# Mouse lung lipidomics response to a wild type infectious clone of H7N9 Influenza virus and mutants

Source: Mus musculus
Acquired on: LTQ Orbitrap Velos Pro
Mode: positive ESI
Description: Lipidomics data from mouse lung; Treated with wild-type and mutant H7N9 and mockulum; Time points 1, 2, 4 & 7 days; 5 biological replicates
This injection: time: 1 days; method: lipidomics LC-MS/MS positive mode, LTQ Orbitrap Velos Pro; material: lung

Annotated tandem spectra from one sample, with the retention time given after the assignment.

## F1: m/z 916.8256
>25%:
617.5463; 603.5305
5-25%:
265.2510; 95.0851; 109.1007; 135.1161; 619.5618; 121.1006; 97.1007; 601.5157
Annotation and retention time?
Peaks explained: 617.5463 C40H73O4+, 603.5305 C39H71O4+. triacylglycerol; TG 55:3; C58H106O6; [M+NH4]+. Eluted at 71.1 min.

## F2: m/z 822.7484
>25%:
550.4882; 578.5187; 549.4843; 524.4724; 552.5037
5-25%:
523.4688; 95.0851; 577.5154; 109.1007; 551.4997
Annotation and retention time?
Fragments: 549.4843 C35H65O4+, 523.4688 C33H63O4+. triacylglycerol; TG 48:1; C51H96O6; [M+NH4]+. Sum composition; the individual chains are not resolved. Eluted at 69.7 min.

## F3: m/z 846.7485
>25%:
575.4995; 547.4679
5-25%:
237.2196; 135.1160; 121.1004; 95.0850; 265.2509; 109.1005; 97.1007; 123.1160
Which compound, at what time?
Fragment formulas: 575.4995 C37H67O4+, 547.4679 C35H63O4+, 237.2196 C16H29O+, 135.1160 C10H15+. Lipid: TG 50:3 (C53H96O6, [M+NH4]+). Eluted at 68.8 min.

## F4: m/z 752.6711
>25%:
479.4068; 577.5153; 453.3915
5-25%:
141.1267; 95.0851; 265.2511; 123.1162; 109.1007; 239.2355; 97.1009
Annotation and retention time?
Fragment formulas: 577.5153 C37H69O4+, 479.4068 C30H55O4+, 453.3915 C28H53O4+, 265.2511 C18H33O+, 141.1267 C9H17O+, 95.0851 C7H11+. Level 3: TG 43:1 | C46H86O6 | [M+NH4]+. Eluted at 67.0 min.

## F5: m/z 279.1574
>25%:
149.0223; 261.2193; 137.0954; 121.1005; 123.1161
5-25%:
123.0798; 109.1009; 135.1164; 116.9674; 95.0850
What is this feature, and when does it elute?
Composition C16H23O4+; not identified further. Class: Benzene and substituted derivatives. Eluted at 81.2 min.
Chance of each structure for C16H22O4 [M+H]+: Dibutyl phthalate, CCCCOC(=O)c1ccccc1C(=O)OCCCC: 0.07; Octyl hydrogen phthalate, CCCCCCCCOC(=O)c1ccccc1C(=O)O: 0.03; something else: 0.90

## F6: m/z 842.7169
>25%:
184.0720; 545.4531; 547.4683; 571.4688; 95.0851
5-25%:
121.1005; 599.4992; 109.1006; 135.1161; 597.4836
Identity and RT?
Fragments: 571.4688 C37H63O4+, 547.4683 C35H63O4+, 545.4531 C35H61O4+, 95.0851 C7H11+. triacylglycerol; TG 50:5; C53H92O6; [M+NH4]+. Eluted at 67.1 min.

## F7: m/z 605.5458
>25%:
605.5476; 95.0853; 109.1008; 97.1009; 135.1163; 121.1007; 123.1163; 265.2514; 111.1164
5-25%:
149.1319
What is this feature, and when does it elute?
Fragment formulas: 109.1008 C8H13+, 95.0853 C7H11+. C39H73O4+; most likely C39H74O5 as [M+H-H2O]+. No structure assigned. Eluted at 72.1 min.

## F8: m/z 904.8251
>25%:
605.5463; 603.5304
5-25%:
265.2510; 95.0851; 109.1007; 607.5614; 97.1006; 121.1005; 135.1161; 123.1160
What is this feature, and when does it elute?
Assigned ions: 605.5463 C39H73O4+, 603.5304 C39H71O4+, 265.2510 C18H33O+. triacylglycerol; TG 54:2; C57H106O6; [M+NH4]+. Eluted at 71.7 min.

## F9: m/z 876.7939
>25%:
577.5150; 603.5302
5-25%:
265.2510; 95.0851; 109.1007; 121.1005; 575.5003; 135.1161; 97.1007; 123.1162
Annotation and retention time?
Main product ions: 603.5302 C39H71O4+, 577.5150 C37H69O4+, 265.2510 C18H33O+, 95.0851 C7H11+. triacylglycerol; TG 52:2; C55H102O6; [M+NH4]+. Eluted at 73.9 min.

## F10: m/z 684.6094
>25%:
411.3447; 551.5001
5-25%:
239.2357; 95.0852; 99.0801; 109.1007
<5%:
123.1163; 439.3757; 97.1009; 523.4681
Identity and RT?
Lipid: TG 38:0 (C41H78O6, [M+NH4]+). Eluted at 64.8 min.

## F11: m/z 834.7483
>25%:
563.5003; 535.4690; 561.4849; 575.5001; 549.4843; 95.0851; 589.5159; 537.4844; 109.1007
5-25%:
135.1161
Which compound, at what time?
Fragments: 563.5003 C36H67O4+, 535.4690 C34H63O4+. [M+NH4]+ of TG 49:2, C52H96O6 (rule-based lipid annotation). Sum composition; the individual chains are not resolved. Eluted at 69.2 min.

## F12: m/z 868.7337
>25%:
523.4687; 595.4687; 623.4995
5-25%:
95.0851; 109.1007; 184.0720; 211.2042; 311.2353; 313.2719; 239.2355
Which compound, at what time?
[M+NH4]+ of TG 52:6, C55H94O6 (rule-based lipid annotation). Eluted at 68.4 min.

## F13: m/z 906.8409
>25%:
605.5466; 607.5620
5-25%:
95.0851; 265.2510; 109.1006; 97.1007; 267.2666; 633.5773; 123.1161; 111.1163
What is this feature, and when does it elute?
Main product ions: 607.5620 C39H75O4+, 605.5466 C39H73O4+. Lipid: TG 54:1 (C57H108O6, [M+NH4]+). Eluted at 72.2 min.

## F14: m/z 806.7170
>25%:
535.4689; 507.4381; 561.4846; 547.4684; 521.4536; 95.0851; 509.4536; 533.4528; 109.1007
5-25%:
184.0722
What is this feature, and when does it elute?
Fragments: 535.4689 C34H63O4+, 507.4381 C32H59O4+. Lipid: TG 47:2 (C50H92O6, [M+NH4]+). Eluted at 68.3 min.

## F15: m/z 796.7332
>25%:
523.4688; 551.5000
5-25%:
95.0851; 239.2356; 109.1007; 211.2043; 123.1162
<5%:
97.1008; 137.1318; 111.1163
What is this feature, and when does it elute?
Fragment formulas: 551.5000 C35H67O4+, 523.4688 C33H63O4+, 95.0851 C7H11+. Level 3: TG 46:0 | C49H94O6 | [M+NH4]+. Eluted at 69.7 min.

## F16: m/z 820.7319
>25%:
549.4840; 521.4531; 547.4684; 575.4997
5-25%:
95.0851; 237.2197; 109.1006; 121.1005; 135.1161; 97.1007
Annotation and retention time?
Main product ions: 549.4840 C35H65O4+, 547.4684 C35H63O4+, 521.4531 C33H61O4+. Lipid: TG 48:2 (C51H94O6, [M+NH4]+). Eluted at 68.7 min.

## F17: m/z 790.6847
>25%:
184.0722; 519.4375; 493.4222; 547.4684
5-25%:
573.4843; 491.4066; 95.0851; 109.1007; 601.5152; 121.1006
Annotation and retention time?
[M+NH4]+ of TG 46:3, C49H88O6 (rule-based lipid annotation). Eluted at 66.6 min.

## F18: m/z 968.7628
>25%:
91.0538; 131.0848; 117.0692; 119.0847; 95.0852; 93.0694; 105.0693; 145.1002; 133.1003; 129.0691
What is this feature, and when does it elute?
Peaks explained: 131.0848 C10H11+, 119.0847 C9H11+, 117.0692 C9H9+, 91.0538 C7H7+. C63H102NO6+; most likely C63H98O6 as [M+NH4]+. No structure assigned. Eluted at 67.9 min.

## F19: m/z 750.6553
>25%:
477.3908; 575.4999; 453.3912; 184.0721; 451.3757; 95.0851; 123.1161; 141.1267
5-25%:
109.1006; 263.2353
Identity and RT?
Assigned ions: 575.4999 C37H67O4+, 477.3908 C30H53O4+. triacylglycerol; TG 43:2; C46H84O6; [M+NH4]+. Eluted at 65.9 min.

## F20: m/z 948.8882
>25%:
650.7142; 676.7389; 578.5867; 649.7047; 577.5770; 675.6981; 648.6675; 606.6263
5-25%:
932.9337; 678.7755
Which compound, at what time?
Fragments: 650.7142 C44H92NO+, 578.5867 C38H76NO2+. Composition C60H118NO6+; not identified further. Eluted at 73.1 min.

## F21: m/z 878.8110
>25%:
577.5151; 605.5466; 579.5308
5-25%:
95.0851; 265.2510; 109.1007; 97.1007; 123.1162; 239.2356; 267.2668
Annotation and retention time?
Fragment formulas: 605.5466 C39H73O4+, 579.5308 C37H71O4+, 577.5151 C37H69O4+, 95.0851 C7H11+. triacylglycerol; TG 52:1; C55H104O6; [M+NH4]+. Eluted at 71.5 min.

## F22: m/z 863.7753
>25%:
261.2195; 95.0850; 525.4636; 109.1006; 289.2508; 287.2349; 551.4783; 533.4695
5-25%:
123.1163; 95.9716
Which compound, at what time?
Composition C53H103N2O6+; not identified further. This ion alone may not settle the call. Eluted at 69.6 min.

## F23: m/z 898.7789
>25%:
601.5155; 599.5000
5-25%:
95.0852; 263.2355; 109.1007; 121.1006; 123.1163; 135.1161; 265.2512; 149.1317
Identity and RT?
Peaks explained: 601.5155 C39H69O4+, 599.5000 C39H67O4+, 263.2355 C18H31O+, 95.0852 C7H11+. Level 3: TG 54:5 | C57H100O6 | [M+NH4]+. Sum composition; the individual chains are not resolved. Eluted at 69.2 min.

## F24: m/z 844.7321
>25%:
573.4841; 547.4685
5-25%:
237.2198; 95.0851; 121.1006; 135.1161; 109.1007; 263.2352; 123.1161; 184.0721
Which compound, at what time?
Peaks explained: 573.4841 C37H65O4+, 547.4685 C35H63O4+, 237.2198 C16H29O+, 135.1161 C10H15+, 121.1006 C9H13+, 95.0851 C7H11+. [M+NH4]+ of TG 50:4, C53H94O6 (rule-based lipid annotation). Eluted at 67.9 min.

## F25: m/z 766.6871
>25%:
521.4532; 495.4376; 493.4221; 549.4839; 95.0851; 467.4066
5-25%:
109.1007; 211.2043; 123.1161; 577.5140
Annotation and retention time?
Main product ions: 521.4532 C33H61O4+, 495.4376 C31H59O4+. Level 3: TG 44:1 | C47H88O6 | [M+NH4]+. Only the total of carbons and double bonds is known. Eluted at 67.5 min.

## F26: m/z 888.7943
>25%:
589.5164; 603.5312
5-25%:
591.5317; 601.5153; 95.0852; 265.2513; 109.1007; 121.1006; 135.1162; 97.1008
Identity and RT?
Fragments: 603.5312 C39H71O4+, 601.5153 C39H69O4+, 591.5317 C38H71O4+, 589.5164 C38H69O4+. triacylglycerol; TG 53:3; C56H102O6; [M+NH4]+. Eluted at 70.2 min.

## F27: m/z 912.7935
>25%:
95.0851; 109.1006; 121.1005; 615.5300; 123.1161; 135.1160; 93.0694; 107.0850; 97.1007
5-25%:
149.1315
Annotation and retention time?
Fragment formulas: 615.5300 C40H71O4+, 121.1005 C9H13+, 109.1006 C8H13+, 95.0851 C7H11+. triacylglycerol; TG 55:5; C58H102O6; [M+NH4]+. Eluted at 69.6 min.

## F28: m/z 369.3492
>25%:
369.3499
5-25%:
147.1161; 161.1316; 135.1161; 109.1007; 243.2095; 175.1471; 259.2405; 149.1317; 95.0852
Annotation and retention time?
Fragment formulas: 161.1316 C12H17+, 147.1161 C11H15+, 135.1161 C10H15+, 109.1007 C8H13+. Composition C27H45+; not identified further. Eluted at 71.2 min.

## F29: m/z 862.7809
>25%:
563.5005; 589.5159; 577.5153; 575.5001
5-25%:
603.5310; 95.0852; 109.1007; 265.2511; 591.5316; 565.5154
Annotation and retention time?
Peaks explained: 589.5159 C38H69O4+, 577.5153 C37H69O4+, 563.5005 C36H67O4+. Lipid: TG 51:2 (C54H100O6, [M+NH4]+). Eluted at 70.1 min.

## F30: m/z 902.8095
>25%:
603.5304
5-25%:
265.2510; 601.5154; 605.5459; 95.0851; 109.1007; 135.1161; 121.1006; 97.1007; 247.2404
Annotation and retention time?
Fragments: 603.5304 C39H71O4+, 601.5154 C39H69O4+, 265.2510 C18H33O+. Level 3: TG 54:3 | C57H104O6 | [M+NH4]+. Eluted at 75.1 min.
